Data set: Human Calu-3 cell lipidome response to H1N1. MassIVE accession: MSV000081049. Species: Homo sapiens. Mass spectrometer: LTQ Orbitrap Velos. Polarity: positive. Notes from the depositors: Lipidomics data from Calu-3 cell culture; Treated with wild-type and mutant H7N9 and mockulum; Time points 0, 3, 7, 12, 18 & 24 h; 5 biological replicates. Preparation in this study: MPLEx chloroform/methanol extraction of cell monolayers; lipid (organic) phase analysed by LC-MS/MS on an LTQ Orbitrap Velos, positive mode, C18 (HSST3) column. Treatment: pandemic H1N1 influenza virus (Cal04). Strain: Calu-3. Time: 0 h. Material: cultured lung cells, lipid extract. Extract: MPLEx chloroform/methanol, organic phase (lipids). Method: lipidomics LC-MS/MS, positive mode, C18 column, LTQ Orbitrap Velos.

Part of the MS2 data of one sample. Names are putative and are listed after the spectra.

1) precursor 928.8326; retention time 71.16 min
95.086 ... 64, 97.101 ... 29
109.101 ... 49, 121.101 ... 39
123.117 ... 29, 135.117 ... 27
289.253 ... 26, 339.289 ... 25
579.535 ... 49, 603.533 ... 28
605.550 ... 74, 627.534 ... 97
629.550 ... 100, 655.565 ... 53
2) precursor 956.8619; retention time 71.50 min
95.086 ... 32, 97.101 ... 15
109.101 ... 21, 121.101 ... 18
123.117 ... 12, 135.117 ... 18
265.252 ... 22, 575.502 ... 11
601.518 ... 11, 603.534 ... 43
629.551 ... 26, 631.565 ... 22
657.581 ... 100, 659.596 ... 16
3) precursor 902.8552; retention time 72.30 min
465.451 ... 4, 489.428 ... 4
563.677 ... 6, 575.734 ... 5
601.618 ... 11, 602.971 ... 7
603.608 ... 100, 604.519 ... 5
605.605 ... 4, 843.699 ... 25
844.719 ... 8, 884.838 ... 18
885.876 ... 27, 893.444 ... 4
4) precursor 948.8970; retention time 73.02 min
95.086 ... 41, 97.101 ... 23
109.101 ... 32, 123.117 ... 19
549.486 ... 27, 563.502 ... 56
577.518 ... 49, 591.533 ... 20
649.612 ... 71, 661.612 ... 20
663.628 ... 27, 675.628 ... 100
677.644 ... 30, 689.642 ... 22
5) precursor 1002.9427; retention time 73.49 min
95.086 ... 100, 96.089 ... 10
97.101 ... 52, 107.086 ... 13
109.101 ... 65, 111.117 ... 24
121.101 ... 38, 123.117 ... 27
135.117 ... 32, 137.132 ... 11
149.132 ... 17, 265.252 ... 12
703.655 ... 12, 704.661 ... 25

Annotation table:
1 (928.8326): [M+NH4]+ of TG 56:4, C59H106O6 (rule-based lipid annotation).
Assigned peaks: 95.086 C7H11+; 97.101 C7H13+; 109.101 C8H13+; 121.101 C9H13+; 123.117 C9H15+; 135.117 C10H15+; 289.253 C20H33O+; 339.289 C21H39O3+; 579.535 C37H71O4+; 603.533 C39H71O4+; 605.550 C39H73O4+; 627.534 C41H71O4+; 629.550 C41H73O4+; 655.565 C43H75O4+
2 (956.8619): Level 3: TG 58:4 | C61H110O6 | [M+NH4]+.
Assigned peaks: 95.086 C7H11+; 97.101 C7H13+; 109.101 C8H13+; 121.101 C9H13+; 123.117 C9H15+; 135.117 C10H15+; 265.252 C18H33O+; 575.502 C37H67O4+; 601.518 C39H69O4+; 603.534 C39H71O4+; 629.551 C41H73O4+; 631.565 C41H75O4+; 657.581 C43H77O4+; 659.596 C43H79O4+
3 (902.8552): Ion formula C58H112NO5+; adduct and structure open.
Assigned peaks: 603.608 C41H79O2+
Candidates for C58H111NO5 [M+H]+, with the chance of each: CCCCCCCCC=CCCCCCCCCCCCC(=O)OCCCCCCCCCCCCCC(=O)NC(CO)C(O)C=CCCCCCCCCCCCCCCCCC 0.05; CCCCCC=CCC=CCCCCCCCC(=O)OCCCCCCCCCCCC(=O)NC(CO)C(O)CCCCCCCCCCCCCCCCCCCCCCCCC 0.04; CCCCCC=CCC=CCCCCCCCC(=O)OCCCCCCCCCCCCCC(=O)NC(CO)C(O)CCCCCCCCCCCCCCCCCCCCCCC 0.04; CCCCCC=CCC=CCCCCCCCC(=O)OCCCCCCCCCCCCC(=O)NC(CO)C(O)CCCCCCCCCCCCCCCCCCCCCCCC 0.04; CCCCCC=CCC=CCCCCCCCC(=O)OCCCCCCCCCCCCCCC(=O)NC(CO)C(O)CCCCCCCCCCCCCCCCCCCCCC 0.03; none of these 0.80
4 (948.8970): triacylglycerol; TG 57:1; C60H114O6; [M+NH4]+. Sum composition; the individual chains are not resolved.
Assigned peaks: 95.086 C7H11+; 97.101 C7H13+; 109.101 C8H13+; 123.117 C9H15+; 549.486 C35H65O4+; 563.502 C36H67O4+; 577.518 C37H69O4+; 591.533 C38H71O4+; 649.612 C42H81O4+; 661.612 C43H81O4+; 663.628 C43H83O4+; 675.628 C44H83O4+; 677.644 C44H85O4+; 689.642 C45H85O4+
5 (1002.9427): Ion C64H124NO6+, likely [M+NH4]+ of C64H120O6; structure open.
Assigned peaks: 95.086 C7H11+; 97.101 C7H13+; 107.086 C8H11+; 109.101 C8H13+; 111.117 C8H15+; 121.101 C9H13+; 123.117 C9H15+; 135.117 C10H15+; 137.132 C10H17+; 149.132 C11H17+; 265.252 C18H33O+
